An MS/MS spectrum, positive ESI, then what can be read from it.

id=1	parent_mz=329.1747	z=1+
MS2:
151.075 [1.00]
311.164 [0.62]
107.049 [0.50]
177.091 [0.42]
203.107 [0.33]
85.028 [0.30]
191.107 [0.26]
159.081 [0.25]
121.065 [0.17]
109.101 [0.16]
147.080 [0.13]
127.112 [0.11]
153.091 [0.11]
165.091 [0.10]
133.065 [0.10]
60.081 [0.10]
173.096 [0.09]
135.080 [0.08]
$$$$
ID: Composition C20H25O4+; not identified further. Confidence 1.00. tR 188 s.

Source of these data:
Organism or sample type: Homo sapiens
Acquired on: Q Exactive
Run details: extract: methanol; method: C18 positive ESI, Q Exactive; clinical group: healthy; material: urine
Dataset: Amerindians UrbanizationGradient
